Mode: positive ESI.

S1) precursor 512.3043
strong (>30%): 432.3476 [C27H46NO3+] 512.3044 [precursor] 414.3369 [C27H44NO2+] 433.3510
medium (5-30%): 415.3411
weak (<5%): 434.3518 114.0899 416.3441 509.2922
Call: Ion C27H46NO6S+, likely [M+H]+ of C27H45NO6S; structure open. Likely class: Steroids and steroid derivatives. Estimated probability 0.94. Retention time: 240 s.
Candidates for C27H45NO6S [M+H]+, with the chance of each: 0.15 CC1CCC2N(C1)CC1C3CC4C(CC(O)C5CC(OS(=O)(=O)O)CCC54C)C3CCC1C2(C)O (in silico) | 0.85 none of these

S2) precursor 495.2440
strong (>30%): 135.1167 [C10H15+] 109.1009 [C8H13+] 145.0483
medium (5-30%): 127.0390 [C6H7O3+] 85.0280 [C4H5O2+] 365.1072 [C14H21O11+] 107.0853 [C8H11+] 153.1263 136.1203 93.0705 [C7H9+] 115.0417 97.0278 [C5H5O2+] 109.0276 [C6H5O2+] 111.1160 [C8H15+] 81.0707 [C6H9+] 95.0868
weak (<5%): 163.0626 123.1135
Call: The ion is C22H39O12+. Estimated probability 0.98. Retention time: 243 s.

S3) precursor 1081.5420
strong (>30%): 289.2156 [C19H29O2+] 1081.5436 [precursor] 433.3313 [C27H45O4+] 163.0599 [C6H11O5+]
medium (5-30%): 145.0493 [C6H9O4+] 290.2196 271.2052 [C19H27O+] 919.4910 595.3840 [C33H55O9+] 451.2693 [C25H39O7+] 325.1129 [C12H21O10+] 415.3200 434.3350 127.0390 167.1064 [C10H15O2+] 920.4940 115.0755 [C6H11O2+] 596.3854
Call: Level 3: related to the [M+H-H2O]+ ion of Tomatoside A, CC(CCC1(O)OC2CC3C4CCC5CC(OC6OC(CO)C(OC7OC(CO)C(O)C(O)C7OC7OC(CO)C(O)C(O)C7O)C(O)C6O)CCC5(C)C4CCC3(C)C2C1C)COC1OC(CO)C(O)C(O)C1O, with +O (+15.9949 Da). That gives C51H85O24+. The link is tentative. Retention time: 251 s.

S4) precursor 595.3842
strong (>30%): 289.2161 [C19H29O2+]
medium (5-30%): 161.1320 [C12H17+] 290.2205 433.3316 [C27H45O4+] 271.2060 [C19H27O+] 595.3885 [precursor] 115.0753 [C6H11O2+] 253.1941 [C19H25+] 434.3359
weak (<5%): 85.0296 147.1162 [C11H15+] 272.2079 145.0490 167.1065 415.3232 98.0969 127.0364 109.0641
Call: Ion C33H55O9+, likely [M+H]+ of C33H54O9; structure open. Likely class: Steroids and steroid derivatives. Estimated probability 0.92. Retention time: 251 s.

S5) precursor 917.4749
strong (>30%): 289.2159 [C19H29O2+] 271.2051 [C19H27O+] 917.4755 [precursor] 613.3220 [C31H49O12+]
medium (5-30%): 755.4216 [C39H63O14+] 145.0494 [C6H9O4+] 253.1947 [C19H25+] 290.2194 163.0600 [C6H11O5+] 431.3164 [C27H43O4+] 756.4246 614.3260 451.2693 [C25H39O7+] 127.0389 [C6H7O3+] 413.3047 [C27H41O3+] 272.2090 113.0597 [C6H9O2+] 165.0904 [C10H13O2+]
Call: The ion is C45H73O19+. Likely class: Steroids and steroid derivatives. Estimated probability 1.00. Retention time: 254 s.

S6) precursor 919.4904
strong (>30%): 289.2161 [C19H29O2+] 919.4902 [precursor] 757.4375 [C39H65O14+] 271.2055 [C19H27O+] 613.3221 [C31H49O12+]
medium (5-30%): 145.0493 [C6H9O4+] 758.4409 253.1951 [C19H25+] 290.2197 433.3311 [C27H45O4+] 163.0599 [C6H11O5+] 451.2693 [C25H39O7+] 614.3257 167.1067 [C10H15O2+] 115.0753 [C6H11O2+] 415.3210 [C27H43O3+] 127.0388 [C6H7O3+] 272.2092
Call: The ion is C45H75O19+. Likely class: Steroids and steroid derivatives. Estimated probability 0.95. Retention time: 258 s.

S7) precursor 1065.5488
strong (>30%): 273.2213 [C19H29O+] 255.2105 [C19H27+] 163.0598 [C6H11O5+] 417.3364 [C27H45O3+] 1065.5491 [precursor] 145.0494 [C6H9O4+]
medium (5-30%): 435.2751 [C25H39O6+] 325.1130 [C12H21O10+] 579.3884 274.2243 903.4963 [C45H75O18+] 418.3393 127.0392 [C6H7O3+] 399.3254 [C27H43O2+] 256.2138 167.1068 [C10H15O2+] 904.4978 115.0756 [C6H11O2+]
Call: The ion is C51H85O23+. Likely class: Steroids and steroid derivatives. Estimated probability 1.00. Retention time: 272 s.

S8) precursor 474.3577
strong (>30%): 289.2163 [C19H29O2+] 161.1326 [C12H17+] 114.0914 [C6H12NO+]
medium (5-30%): 290.2191 271.2059 [C19H27O+] 253.1942 [C19H25+] 147.1162 [C11H15+] 162.1334
weak (<5%): 474.3575 [precursor] 186.1451 161.0950 272.2090 179.1062 [C11H15O2+] 254.1976 149.1283 115.0946 159.1177 144.1396
Call: The ion is C29H48NO4+. Likely class: Steroids and steroid derivatives. Estimated probability 0.99. Retention time: 275 s.

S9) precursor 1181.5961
strong (>30%): 273.2212 [C19H29O+] 1181.5968 [precursor] 417.3367 [C27H45O3+] 147.0651 [C6H11O4+] 255.2105 [C19H27+] 1019.5439 [C50H83O21+] 129.0544 [C6H9O3+] 309.1177 [C12H21O9+]
medium (5-30%): 1020.5474 [C50H84O21+•] 418.3399 274.2247 579.3894 163.0600 [C6H11O5+] 145.0494 [C6H9O4+] 167.1068 [C10H15O2+] 279.1075 [C11H19O8+] 85.0292 [C4H5O2+] 273.0969 [C12H17O7+]
Call: The ion is C56H93O26+. Likely class: Steroids and steroid derivatives. Estimated probability 0.99. Retention time: 280 s.

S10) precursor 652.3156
strong (>30%): 337.1040 99.0443 [C5H7O2+] 574.2830 478.2282
medium (5-30%): 132.0102 [CH4F2NO4+] 556.2750 [C30H32F2N9+] 339.1949 281.1539 634.3053 [C32H38F2N9O3+] 571.2906 [C31H37N7O4+•] 361.2139 500.2444 [C29H31FN5O2+] 338.1080 575.2812 [C31H35F2N7O2+•] 460.2160 [C23H28F2N5O3+] 557.2660 321.1844 417.2382
Call: Formula C32H39F2N9O4 ([M+H]+), rings plus double bonds: 17. No structure assigned. Retention time: 284 s.

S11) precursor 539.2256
strong (>30%): 137.0598 [C8H9O2+]
medium (5-30%): 367.1527 [C22H23O5+] 138.0630 259.0956 [C15H15O4+] 379.1534 [C23H23O5+] 261.1115 [C15H17O4+] 335.1282 [C21H19O4+] 397.1676 368.1579 349.1441 [C22H21O4+]
weak (<5%): 433.3277 347.1333 [C15H23O9+] 317.1170 [C21H17O3+] 151.0749 289.2178 145.0482 333.1127 122.0358
Call: Ion C30H35O9+, likely [M+H]+ of C30H34O9; structure open. Estimated probability 0.94. Retention time: 287 s.
Candidates for C30H34O9 [M+H]+, with the chance of each: 0.06 COc1cc(CC(CO)c2cc(CC3COC(=O)C3Cc3ccc(O)c(OC)c3)cc(OC)c2O)ccc1O (in silico) | 0.05 Spathulatol, COc1cc(C2Oc3c(OC)cc4c(c3C2CO)C(c2ccc(O)c(OC)c2)C(CO)C(CO)C4)ccc1O | 0.89 none of these

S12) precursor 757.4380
strong (>30%): 435.2747 [C25H39O6+] 255.2104 [C19H27+] 595.3835 [C33H55O9+] 596.3865
medium (5-30%): 436.2762 273.2196 256.2141 161.1315 [C12H17+] 577.3710 [C33H53O8+] 145.0497 [C6H9O4+] 131.0695 [C6H11O3+] 757.4376 [precursor] 285.2580 [C21H33+] 433.3315 [C27H45O4+] 597.3947 127.0379 [C6H7O3+] 289.2163 [C19H29O2+] 437.2801
Call: Ion C39H65O14+, likely [M+H]+ of C39H64O14; structure open. Likely class: Steroids and steroid derivatives. Estimated probability 0.94. Retention time: 289 s.

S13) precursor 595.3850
strong (>30%): 273.2216 [C19H29O+] 289.2159 [C19H29O2+] 433.3309 [C27H45O4+]
medium (5-30%): 255.2101 [C19H27+] 274.2243 161.1322 [C12H17+] 434.3354 290.2180 271.2044 [C19H27O+] 131.0715 415.3215 [C27H43O3+] 145.0500 [C6H9O4+] 256.2149
weak (<5%): 127.0392 [C6H7O3+] 162.1359 85.0294 253.1947 435.3380
Call: Ion C33H55O9+, likely [M+H]+ of C33H54O9; structure open. Likely class: Steroids and steroid derivatives. Estimated probability 0.93. Retention time: 289 s.

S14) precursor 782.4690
strong (>30%): 255.2102 [C19H27+] 273.2210 [C19H29O+] 458.3636 [C29H48NO3+]
medium (5-30%): 114.0916 [C6H12NO+] 256.2137 274.2239 145.0490 [C6H9O4+] 459.3655 782.4698 [precursor] 186.1483 [C10H20NO2+] 435.2738 [C25H39O6+] 597.3273 [C31H49O11+] 161.1326 [C12H17+] 440.3524 [C29H46NO2+] 620.4174 [C35H58NO8+] 163.0605 [C6H11O5+] 127.0384 [C6H7O3+]
weak (<5%): 147.1167 [C11H15+]
Call: Ion C41H68NO13+, likely [M+H]+ of C41H67NO13; structure open. Likely class: Steroids and steroid derivatives. Estimated probability 0.94. Retention time: 295 s.
Candidates for C41H67NO13 [M+H]+, with the chance of each: 0.17 CC(=O)N1CC(C)CCC12OC1CC3C4CCC5CC(OC6OC(CO)C(OC7OC(CO)C(O)C(O)C7O)C(O)C6O)CCC5(C)C4CCC3(C)C1C2C (in silico) | 0.83 none of these

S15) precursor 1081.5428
strong (>30%): 147.0650 [C6H11O4+] 431.3166 [C27H43O4+] 163.0590 [C6H11O5+] 309.1162 129.0548 [C6H9O3+] 413.3059 [C27H41O3+] 289.2160 [C19H29O2+] 145.0485 [C6H9O4+]
medium (5-30%): 432.3199 273.0979 325.1129 [C12H21O10+] 127.0387 [C6H7O3+] 414.3074 449.3296 85.0292 [C4H5O2+] 255.0866 [C12H15O6+] 310.1238 395.2946 [C27H39O2+]
Call: Ion C51H85O24+, likely [M+H]+ of C51H84O24; structure open. Likely class: Steroids and steroid derivatives. Estimated probability 0.90. Retention time: 307 s.

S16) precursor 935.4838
strong (>30%): 163.0596 [C6H11O5+] 145.0493 [C6H9O4+] 431.3148 [C27H43O4+] 413.3054 [C27H41O3+] 289.2150 [C19H29O2+]
medium (5-30%): 432.3200 325.1119 [C12H21O10+] 127.0391 [C6H7O3+] 271.2050 [C19H27O+] 414.3087 290.2196 91.0395 [C3H7O3+] 395.2949 [C27H39O2+] 146.0533 164.0628 449.3232 85.0289 [C4H5O2+] 273.2206 [C19H29O+]
Call: The ion is C45H75O20+. Likely class: Steroids and steroid derivatives. Estimated probability 0.99. Retention time: 313 s.

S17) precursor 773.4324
strong (>30%): 413.3051 [C27H41O3+] 289.2165 [C19H29O2+] 163.0600 [C6H11O5+] 145.0493 [C6H9O4+] 431.3148 [C27H43O4+] 271.2057 [C19H27O+]
medium (5-30%): 91.0394 [C3H7O3+] 395.2937 [C27H39O2+] 127.0391 [C6H7O3+] 414.3085 290.2202 273.2202 [C19H29O+] 85.0290 [C4H5O2+] 432.3197 272.2088 97.0286 [C5H5O2+] 396.2962 299.2376 [C21H31O+]
Call: The ion is C39H65O15+. Likely class: Steroids and steroid derivatives. Estimated probability 0.98. Retention time: 321 s.

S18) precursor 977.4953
strong (>30%): 205.0704 [C8H13O6+]
medium (5-30%): 431.3159 [C27H43O4+] 413.3058 [C27H41O3+] 187.0597 [C8H11O5+] 289.2162 [C19H29O2+] 145.0492 [C6H9O4+] 127.0390 [C6H7O3+] 206.0735 432.3192 169.0491 [C8H9O4+] 414.3088 271.2056 [C19H27O+] 163.0600 [C6H11O5+]
weak (<5%): 395.2946 [C27H39O2+] 290.2198 367.1231 109.0283 449.3265
Call: The ion is C47H77O21+. Likely class: Steroids and steroid derivatives. Estimated probability 0.98. Retention time: 323 s.

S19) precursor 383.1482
strong (>30%): 137.0596 [C8H9O2+] 291.1019 [C19H15O3+] 231.0798 [C17H11O+] 161.0601 [C10H9O2+] 199.0756 [C13H11O2+] 259.0746 263.1067 [C18H15O2+] 260.0815 292.1052
medium (5-30%): 276.0786 [C18H12O3+•] 248.0823 [C17H12O2+•] 203.0867 277.0839 323.1279 [C20H19O4+] 220.0840 232.0870 138.0607 295.1367
Call: The ion is C22H23O6+. Estimated probability 1.00. Retention time: 361 s.

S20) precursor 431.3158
strong (>30%): 289.2153 [C19H29O2+] 413.2004 161.1316 [C12H17+]
medium (5-30%): 271.2056 [C19H27O+] 253.1953 [C19H25+] 350.1849 413.7039 290.2174 133.0652 [C9H9O+] 279.0376 414.2000 147.1164 [C11H15+] 162.1339 158.9970 272.2097 135.1162 [C10H15+] 133.1018 [C10H13+] 121.1020 [C9H13+]
Call: The ion is C27H43O4+. Estimated probability 0.95. Retention time: 372 s.

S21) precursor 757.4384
strong (>30%): 415.3208 [C27H43O3+] 163.0601 [C6H11O5+] 433.3322 [C27H45O4+] 145.0494 [C6H9O4+] 289.2166 [C19H29O2+] 416.3246
medium (5-30%): 271.2040 127.0386 [C6H7O3+] 434.3334 91.0394 [C3H7O3+] 85.0292 [C4H5O2+] 397.3113 [C27H41O2+] 290.2193 97.0302 253.1960 272.2089 115.0752 [C6H11O2+]
weak (<5%): 164.0638
Call: The ion is C39H65O14+. Likely class: Steroids and steroid derivatives. Estimated probability 0.99. Retention time: 381 s.

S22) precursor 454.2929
strong (>30%): 313.2735 [C19H37O3+]
medium (5-30%): 314.2774 282.2796 [C18H36NO+] 155.0107 [C3H8O5P+]
weak (<5%): 283.2808 315.2815 95.0862 124.0202 257.2478 216.0629 239.2382
Call: LPE 16:0, C21H44NO7P, [M+H]+; lysophosphatidylethanolamine by its class-specific fragments. Retention time: 419 s.

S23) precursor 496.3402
strong (>30%): 184.0732 [C5H15NO4P+]
medium (5-30%): 104.1075 [C5H14NO+] 496.3406 [precursor] 125.0000 [C2H6O4P+] 185.0768
weak (<5%): 313.2730 [C19H37O3+] 86.0961 [C5H12N+] 478.3307 258.1107 335.1861 218.9932 317.1750 186.0782 105.1107 479.3282 257.0121 471.1828 200.9845
Call: Fragments are those of a lysophosphatidylcholine. Mass fits LPC 16:0, C24H50NO7P, as [M+H]+. Retention time: 422 s.

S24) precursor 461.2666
strong (>30%): 335.2585 [C21H35O3+]
medium (5-30%): 336.2599 127.0157 [C2H8O4P+] 95.0859 [C7H11+] 98.9840 [H4O4P+] 201.0513 [C5H14O6P+] 121.0999 155.0103 [C3H8O5P+] 183.0413 [C5H12O5P+] 109.1006 [C8H13+] 135.1181 107.0850 [C8H11+] 261.2212 [C18H29O+]
weak (<5%): 149.1322 [C11H17+] 147.1158 [C11H15+] 93.0697 [C7H9+] 81.0700 [C6H9+] 131.0849
Call: Ion C23H42O7P+, likely [M+H]+ of C23H41O7P; structure open. Likely class: Glycerophospholipids. Estimated probability 1.00. Retention time: 423 s.
Candidates for C23H41O7P [M+H]+, with the chance of each: 0.44 CCC=CCC=CCC=CCCCCCCCC(=O)OCC(O)COP(=O)(O)OCC | 0.04 CCC=CCC=CCC=CCCCCCCCC(=O)OC(CO)COP(=O)(O)OCC (in silico) | 0.52 none of these

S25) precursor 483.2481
strong (>30%): 148.9981 [C2H7NaO4P+] 335.2583 [C21H35O3+] 483.2511 [precursor] 339.2899 [C21H39O3+]
medium (5-30%): 336.2630 121.1013 [C9H13+] 340.2919 95.0852 [C7H11+] 123.1162 [C9H15+] 375.2457 109.1012 [C8H13+] 81.0688 [C6H9+] 135.1156 149.1318 [C11H17+]
weak (<5%): 107.0884
Call: Ion C23H41NaO7P+, likely [M+Na]+ of C23H41O7P; structure open. Likely class: Glycerophospholipids. Estimated probability 0.96. Retention time: 423 s.
Candidates for C23H41O7P [M+Na]+, with the chance of each: 0.43 CCC=CCC=CCC=CCCCCCCCC(=O)OCC(O)COP(=O)(O)OCC | 0.03 CCC=CCC=CCC=CCCCCCCCC(=O)OC(CO)COP(=O)(O)OCC (in silico) | 0.54 none of these

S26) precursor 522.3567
strong (>30%): 184.0723 [C5H15NO4P+] 522.3569 [precursor]
medium (5-30%): 104.1076 [C5H14NO+] 504.3427 [C26H51NO6P+]
weak (<5%): 339.2902 [C21H39O3+] 185.0749 258.1093 505.3452 86.0962 125.0019 340.2877 105.1037
Call: lysophosphatidylcholine; LPC 18:1; C26H52NO7P; [M+H]+. The chain is known only by its carbons and double bonds. Retention time: 430 s.

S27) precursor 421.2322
strong (>30%): 421.2317 [precursor] 321.1427 [C12H27NaO6P+] 146.9821 [C2H5NaO4P+] 419.1838 221.0541 [C6H15NaO5P+]
medium (5-30%): 322.1482 203.0443 [C6H13NaO4P+]
weak (<5%): 141.0910 [C8H13O2+] 164.9928 [C2H7NaO5P+]
Call: Ion C18H39NaO7P+, likely [M+Na]+ of C18H39O7P; structure open. Likely class: Organic phosphoric acids and derivatives. Estimated probability 0.96. Retention time: 439 s.
Candidates for C18H39O7P [M+Na]+, with the chance of each: 0.17 Tri(butoxyethyl)phosphate, CCCCOCCOP(=O)(OCCOCCCC)OCCOCCCC | 0.83 none of these

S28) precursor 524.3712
strong (>30%): 184.0735 [C5H15NO4P+]
medium (5-30%): 524.3679 [precursor] 104.1057 341.3083 [C24H39N+•] 185.0762 521.3082 506.3747
weak (<5%): 124.9999 [C2H6O4P+] 258.1162 522.6002
Call: LPC 18:0, C26H54NO7P, [M+H]+; lysophosphatidylcholine by its class-specific fragments. Retention time: 458 s.

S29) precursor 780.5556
strong (>30%): 184.0733 [C5H15NO4P+]
medium (5-30%): 780.5630 185.0751
weak (<5%): 124.9977 597.4787
Call: Ion C44H79NO8P+, likely [M+H]+ of C44H78NO8P; structure open. Likely class: Glycerophospholipids. Estimated probability 0.99. Retention time: 459 s.

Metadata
Source given for the study: food metagenome
MS platform: maXis
Study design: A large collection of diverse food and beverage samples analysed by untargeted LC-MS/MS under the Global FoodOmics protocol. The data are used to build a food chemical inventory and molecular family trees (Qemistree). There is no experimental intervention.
This injection: material: ground cherry; method: dilution 1x
Data set: GFOP - subsets - Qemistree
